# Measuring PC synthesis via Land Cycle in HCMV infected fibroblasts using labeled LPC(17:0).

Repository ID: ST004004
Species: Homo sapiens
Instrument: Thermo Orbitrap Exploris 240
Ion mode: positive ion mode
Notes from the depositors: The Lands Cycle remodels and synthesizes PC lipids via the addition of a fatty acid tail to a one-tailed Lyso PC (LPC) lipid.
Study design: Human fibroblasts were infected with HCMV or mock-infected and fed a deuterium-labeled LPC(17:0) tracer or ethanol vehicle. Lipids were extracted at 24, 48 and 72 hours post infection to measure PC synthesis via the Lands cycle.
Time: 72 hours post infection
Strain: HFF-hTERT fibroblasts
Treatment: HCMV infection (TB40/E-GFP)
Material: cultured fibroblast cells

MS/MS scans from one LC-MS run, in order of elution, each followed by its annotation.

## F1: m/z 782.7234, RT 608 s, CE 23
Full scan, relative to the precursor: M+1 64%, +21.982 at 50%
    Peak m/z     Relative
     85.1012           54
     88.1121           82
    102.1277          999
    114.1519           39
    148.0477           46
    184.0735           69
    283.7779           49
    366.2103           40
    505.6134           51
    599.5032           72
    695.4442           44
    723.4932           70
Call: The ion is C48H96NO6+.
Peak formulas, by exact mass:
  m/z 85.1012 C6H13+

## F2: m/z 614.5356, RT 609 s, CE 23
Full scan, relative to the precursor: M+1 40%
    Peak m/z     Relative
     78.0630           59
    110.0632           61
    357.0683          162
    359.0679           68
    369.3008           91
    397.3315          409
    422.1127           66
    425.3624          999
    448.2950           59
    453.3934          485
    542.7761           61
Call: Ion C36H72NO6+, likely [M+NH4]+ of C36H68O6; structure open. Likely class: Glycerolipids.
Peak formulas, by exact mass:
  m/z 369.3008 C22H41O4+
  m/z 397.3315 C24H45O4+
  m/z 425.3624 C26H49O4+
  m/z 453.3934 C28H53O4+

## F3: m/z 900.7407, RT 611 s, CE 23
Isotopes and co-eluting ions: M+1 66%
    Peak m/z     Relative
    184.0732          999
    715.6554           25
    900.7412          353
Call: Fragments are those of a phosphatidylcholine. Mass fits PC 44:1, C52H102NO8P, as [M+H]+.
Peak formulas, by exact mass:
  m/z 184.0732 C5H15NO4P+
  m/z 900.7412 precursor

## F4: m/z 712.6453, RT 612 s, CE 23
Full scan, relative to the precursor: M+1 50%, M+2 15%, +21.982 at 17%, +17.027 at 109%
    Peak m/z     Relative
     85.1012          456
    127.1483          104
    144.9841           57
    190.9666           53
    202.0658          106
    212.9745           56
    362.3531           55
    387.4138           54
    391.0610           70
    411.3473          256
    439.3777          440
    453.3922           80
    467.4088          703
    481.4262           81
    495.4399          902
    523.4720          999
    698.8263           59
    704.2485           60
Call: triacylglycerol; TG 40:0; C43H82O6; [M+NH4]+.
Peak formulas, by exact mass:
  m/z 85.1012 C6H13+
  m/z 127.1483 C9H19+
  m/z 411.3473 C25H47O4+
  m/z 439.3777 C27H51O4+
  m/z 467.4088 C29H55O4+
  m/z 481.4262 C30H57O4+
  m/z 495.4399 C31H59O4+
  m/z 523.4720 C33H63O4+

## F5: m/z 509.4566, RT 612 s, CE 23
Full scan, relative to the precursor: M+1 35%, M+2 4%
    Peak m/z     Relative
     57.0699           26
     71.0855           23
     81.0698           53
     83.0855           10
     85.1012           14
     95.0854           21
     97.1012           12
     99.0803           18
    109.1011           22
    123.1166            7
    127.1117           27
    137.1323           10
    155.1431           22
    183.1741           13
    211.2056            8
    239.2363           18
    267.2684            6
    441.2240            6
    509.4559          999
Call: The ion is C32H61O4+. Likely class: Glycerolipids. Possibly formed in the source.
Peak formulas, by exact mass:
  m/z 57.0699 C4H9+
  m/z 71.0855 C5H11+
  m/z 81.0698 C6H9+
  m/z 83.0855 C6H11+
  m/z 85.1012 C6H13+
  m/z 95.0854 C7H11+
  m/z 97.1012 C7H13+
  m/z 99.0803 C6H11O+
  m/z 109.1011 C8H13+
  m/z 123.1166 C9H15+
  m/z 127.1117 C8H15O+
  m/z 137.1323 C10H17+
  m/z 155.1431 C10H19O+
  m/z 183.1741 C12H23O+
  m/z 211.2056 C14H27O+
  m/z 239.2363 C16H31O+
  m/z 267.2684 C18H35O+
  m/z 509.4559 precursor

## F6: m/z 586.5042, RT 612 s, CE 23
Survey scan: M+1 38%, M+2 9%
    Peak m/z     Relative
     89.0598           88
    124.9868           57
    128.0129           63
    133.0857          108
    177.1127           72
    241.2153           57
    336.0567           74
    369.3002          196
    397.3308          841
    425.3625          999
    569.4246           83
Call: Tentative composition C34H68NO6+.
Peak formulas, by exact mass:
  m/z 241.2153 C15H29O2+
  m/z 369.3002 C22H41O4+
  m/z 397.3308 C24H45O4+
  m/z 425.3625 C26H49O4+

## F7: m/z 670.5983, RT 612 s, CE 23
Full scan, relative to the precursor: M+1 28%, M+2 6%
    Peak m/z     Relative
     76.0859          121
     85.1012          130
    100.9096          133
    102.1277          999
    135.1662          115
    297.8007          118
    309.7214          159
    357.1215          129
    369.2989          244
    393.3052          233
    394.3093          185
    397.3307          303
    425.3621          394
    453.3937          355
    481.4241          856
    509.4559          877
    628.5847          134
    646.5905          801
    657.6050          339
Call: The ion is C40H80NO6+. Likely class: Glycerolipids.
Peak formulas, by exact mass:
  m/z 85.1012 C6H13+
  m/z 369.2989 C22H41O4+
  m/z 397.3307 C24H45O4+
  m/z 425.3621 C26H49O4+
  m/z 453.3937 C28H53O4+
  m/z 481.4241 C30H57O4+
  m/z 509.4559 C32H61O4+

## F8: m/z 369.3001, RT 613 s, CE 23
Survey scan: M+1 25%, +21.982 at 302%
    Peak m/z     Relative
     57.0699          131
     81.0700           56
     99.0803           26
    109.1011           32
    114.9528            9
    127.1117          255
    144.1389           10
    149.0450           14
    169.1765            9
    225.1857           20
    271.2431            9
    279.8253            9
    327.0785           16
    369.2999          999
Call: The ion is C22H41O4+. Likely class: Fatty Acyls. Possibly formed in the source.
Peak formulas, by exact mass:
  m/z 57.0699 C4H9+
  m/z 81.0700 C6H9+
  m/z 99.0803 C6H11O+
  m/z 109.1011 C8H13+
  m/z 127.1117 C8H15O+
  m/z 225.1857 C14H25O2+
  m/z 369.2999 precursor

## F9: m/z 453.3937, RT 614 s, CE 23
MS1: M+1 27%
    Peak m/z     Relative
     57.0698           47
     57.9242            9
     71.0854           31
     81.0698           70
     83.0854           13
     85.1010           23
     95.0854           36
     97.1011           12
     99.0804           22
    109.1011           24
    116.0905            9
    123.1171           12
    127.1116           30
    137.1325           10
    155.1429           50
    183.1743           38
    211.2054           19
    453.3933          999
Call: The ion is C28H53O4+.
Peak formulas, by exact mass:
  m/z 57.0698 C4H9+
  m/z 71.0854 C5H11+
  m/z 81.0698 C6H9+
  m/z 83.0854 C6H11+
  m/z 85.1010 C6H13+
  m/z 95.0854 C7H11+
  m/z 97.1011 C7H13+
  m/z 99.0804 C6H11O+
  m/z 109.1011 C8H13+
  m/z 123.1171 C9H15+
  m/z 127.1116 C8H15O+
  m/z 137.1325 C10H17+
  m/z 155.1429 C10H19O+
  m/z 183.1743 C12H23O+
  m/z 211.2054 C14H27O+
  m/z 453.3933 precursor

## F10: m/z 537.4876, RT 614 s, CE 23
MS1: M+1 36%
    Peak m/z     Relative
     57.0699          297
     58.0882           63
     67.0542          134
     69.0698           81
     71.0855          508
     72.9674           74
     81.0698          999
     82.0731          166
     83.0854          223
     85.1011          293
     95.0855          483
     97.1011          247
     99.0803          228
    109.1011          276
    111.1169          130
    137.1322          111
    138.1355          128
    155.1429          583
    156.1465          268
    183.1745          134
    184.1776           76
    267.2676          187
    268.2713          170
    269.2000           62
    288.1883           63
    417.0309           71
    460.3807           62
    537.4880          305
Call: The ion is C34H65O4+. Likely class: Glycerolipids.
Peak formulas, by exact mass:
  m/z 57.0699 C4H9+
  m/z 67.0542 C5H7+
  m/z 69.0698 C5H9+
  m/z 71.0855 C5H11+
  m/z 81.0698 C6H9+
  m/z 83.0854 C6H11+
  m/z 85.1011 C6H13+
  m/z 95.0855 C7H11+
  m/z 97.1011 C7H13+
  m/z 99.0803 C6H11O+
  m/z 109.1011 C8H13+
  m/z 111.1169 C8H15+
  m/z 137.1322 C10H17+
  m/z 155.1429 C10H19O+
  m/z 183.1745 C12H23O+
  m/z 267.2676 C18H35O+
  m/z 537.4880 precursor

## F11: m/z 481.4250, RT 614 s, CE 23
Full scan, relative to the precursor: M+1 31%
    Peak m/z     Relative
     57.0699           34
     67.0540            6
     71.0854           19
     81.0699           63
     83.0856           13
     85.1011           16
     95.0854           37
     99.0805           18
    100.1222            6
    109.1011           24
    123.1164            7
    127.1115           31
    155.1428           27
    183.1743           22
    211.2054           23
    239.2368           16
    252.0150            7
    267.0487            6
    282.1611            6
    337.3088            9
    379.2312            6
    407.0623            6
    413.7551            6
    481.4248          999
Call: The ion is C30H57O4+. Possibly formed in the source.
Peak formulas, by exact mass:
  m/z 57.0699 C4H9+
  m/z 67.0540 C5H7+
  m/z 71.0854 C5H11+
  m/z 81.0699 C6H9+
  m/z 83.0856 C6H11+
  m/z 85.1011 C6H13+
  m/z 95.0854 C7H11+
  m/z 99.0805 C6H11O+
  m/z 109.1011 C8H13+
  m/z 123.1164 C9H15+
  m/z 127.1115 C8H15O+
  m/z 155.1428 C10H19O+
  m/z 183.1743 C12H23O+
  m/z 211.2054 C14H27O+
  m/z 239.2368 C16H31O+
  m/z 481.4248 precursor

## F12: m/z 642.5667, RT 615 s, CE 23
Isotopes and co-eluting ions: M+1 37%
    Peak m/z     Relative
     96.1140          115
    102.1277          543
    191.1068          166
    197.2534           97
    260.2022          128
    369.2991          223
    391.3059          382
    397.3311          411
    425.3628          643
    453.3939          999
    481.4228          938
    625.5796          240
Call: The ion is C38H76NO6+. Likely class: Glycerolipids.
Peak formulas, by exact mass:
  m/z 191.1068 C12H15O2+
  m/z 369.2991 C22H41O4+
  m/z 391.3059 C21H43O6+
  m/z 397.3311 C24H45O4+
  m/z 425.3628 C26H49O4+
  m/z 453.3939 C28H53O4+

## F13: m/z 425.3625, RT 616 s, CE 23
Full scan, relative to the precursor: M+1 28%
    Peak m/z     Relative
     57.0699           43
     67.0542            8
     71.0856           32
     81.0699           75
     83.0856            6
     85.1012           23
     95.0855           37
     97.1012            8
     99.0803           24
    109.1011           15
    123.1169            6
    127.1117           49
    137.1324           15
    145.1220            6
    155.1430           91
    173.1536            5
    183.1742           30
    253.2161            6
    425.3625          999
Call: The ion is C26H49O4+. Possibly formed in the source.
Peak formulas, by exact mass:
  m/z 57.0699 C4H9+
  m/z 67.0542 C5H7+
  m/z 71.0856 C5H11+
  m/z 81.0699 C6H9+
  m/z 83.0856 C6H11+
  m/z 85.1012 C6H13+
  m/z 95.0855 C7H11+
  m/z 97.1012 C7H13+
  m/z 99.0803 C6H11O+
  m/z 109.1011 C8H13+
  m/z 123.1169 C9H15+
  m/z 127.1117 C8H15O+
  m/z 137.1324 C10H17+
  m/z 145.1220 C8H17O2+
  m/z 155.1430 C10H19O+
  m/z 173.1536 C10H21O2+
  m/z 183.1742 C12H23O+
  m/z 253.2161 C16H29O2+
  m/z 425.3625 precursor

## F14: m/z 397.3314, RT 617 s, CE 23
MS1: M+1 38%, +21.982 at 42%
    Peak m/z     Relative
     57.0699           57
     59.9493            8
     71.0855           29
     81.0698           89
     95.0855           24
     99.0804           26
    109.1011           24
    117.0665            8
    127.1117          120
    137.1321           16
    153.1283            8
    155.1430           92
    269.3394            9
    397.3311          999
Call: The ion is C24H45O4+. Likely class: Fatty Acyls. Possibly formed in the source.
Peak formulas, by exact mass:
  m/z 57.0699 C4H9+
  m/z 71.0855 C5H11+
  m/z 81.0698 C6H9+
  m/z 95.0855 C7H11+
  m/z 99.0804 C6H11O+
  m/z 109.1011 C8H13+
  m/z 127.1117 C8H15O+
  m/z 137.1321 C10H17+
  m/z 153.1283 C10H17O+
  m/z 155.1430 C10H19O+
  m/z 397.3311 precursor

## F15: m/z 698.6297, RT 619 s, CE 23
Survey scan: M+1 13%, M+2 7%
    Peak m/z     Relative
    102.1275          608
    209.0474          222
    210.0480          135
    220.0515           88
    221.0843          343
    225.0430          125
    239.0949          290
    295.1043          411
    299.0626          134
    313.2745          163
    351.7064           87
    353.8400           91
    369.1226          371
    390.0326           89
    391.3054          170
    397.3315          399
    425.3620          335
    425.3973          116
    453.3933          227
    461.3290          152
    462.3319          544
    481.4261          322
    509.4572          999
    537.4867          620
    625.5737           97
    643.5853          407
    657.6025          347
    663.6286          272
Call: The ion is C42H84NO6+. Likely class: Glycerolipids.
Peak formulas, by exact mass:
  m/z 313.2745 C19H37O3+
  m/z 391.3054 C21H43O6+
  m/z 397.3315 C24H45O4+
  m/z 425.3620 C26H49O4+
  m/z 453.3933 C28H53O4+
  m/z 481.4261 C30H57O4+
  m/z 509.4572 C32H61O4+
  m/z 537.4867 C34H65O4+
  m/z 643.5853 C39H79O6+ loss of C3H5N
  m/z 657.6025 C40H81O6+ loss of C2H3N

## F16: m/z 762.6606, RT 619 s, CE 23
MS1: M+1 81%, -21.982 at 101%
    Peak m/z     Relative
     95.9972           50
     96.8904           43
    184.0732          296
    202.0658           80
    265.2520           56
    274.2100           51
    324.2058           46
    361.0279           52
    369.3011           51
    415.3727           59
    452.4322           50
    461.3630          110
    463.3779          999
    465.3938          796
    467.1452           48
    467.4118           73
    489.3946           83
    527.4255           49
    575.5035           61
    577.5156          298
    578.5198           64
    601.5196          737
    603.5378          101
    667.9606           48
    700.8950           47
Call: Ion C47H88NO6+, likely [M+NH4]+ of C47H84O6; structure open. Likely class: Glycerolipids.
Peak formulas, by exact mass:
  m/z 184.0732 C9H12O4+•
  m/z 265.2520 C18H33O+
  m/z 461.3630 C29H49O4+
  m/z 463.3779 C29H51O4+
  m/z 465.3938 C29H53O4+
  m/z 489.3946 C31H53O4+
  m/z 575.5035 C37H67O4+
  m/z 601.5196 C39H69O4+

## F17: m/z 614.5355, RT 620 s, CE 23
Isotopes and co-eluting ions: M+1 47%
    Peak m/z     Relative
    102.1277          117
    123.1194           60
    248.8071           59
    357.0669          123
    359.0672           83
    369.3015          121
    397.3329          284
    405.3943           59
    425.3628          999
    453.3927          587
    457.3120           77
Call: Ion C36H72NO6+, likely [M+NH4]+ of C36H68O6; structure open. Likely class: Glycerolipids.
Peak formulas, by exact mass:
  m/z 425.3628 C26H49O4+
  m/z 453.3927 C28H53O4+

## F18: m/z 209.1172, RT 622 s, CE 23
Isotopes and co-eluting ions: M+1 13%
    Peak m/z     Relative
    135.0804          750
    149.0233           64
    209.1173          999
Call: The ion is C12H17O3+.
Peak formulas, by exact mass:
  m/z 135.0804 C9H11O+ loss of C3H6O2
  m/z 209.1173 precursor

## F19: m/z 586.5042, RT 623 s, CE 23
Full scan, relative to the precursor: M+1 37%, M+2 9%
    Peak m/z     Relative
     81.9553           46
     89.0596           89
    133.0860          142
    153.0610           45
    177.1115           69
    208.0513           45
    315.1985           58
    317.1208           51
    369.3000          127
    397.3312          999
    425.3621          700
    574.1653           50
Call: Tentative composition C34H68NO6+.
Peak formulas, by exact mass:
  m/z 369.3000 C22H41O4+
  m/z 397.3312 C24H45O4+
  m/z 425.3621 C26H49O4+

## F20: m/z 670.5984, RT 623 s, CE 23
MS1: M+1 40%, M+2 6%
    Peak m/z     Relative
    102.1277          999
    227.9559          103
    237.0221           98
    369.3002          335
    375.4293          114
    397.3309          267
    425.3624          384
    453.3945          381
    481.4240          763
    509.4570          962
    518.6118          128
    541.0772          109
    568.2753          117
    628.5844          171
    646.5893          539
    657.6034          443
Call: The ion is C40H80NO6+. Likely class: Glycerolipids.
Peak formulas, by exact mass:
  m/z 369.3002 C22H41O4+
  m/z 397.3309 C24H45O4+
  m/z 425.3624 C26H49O4+
  m/z 453.3945 C28H53O4+
  m/z 481.4240 C30H57O4+
  m/z 509.4570 C32H61O4+
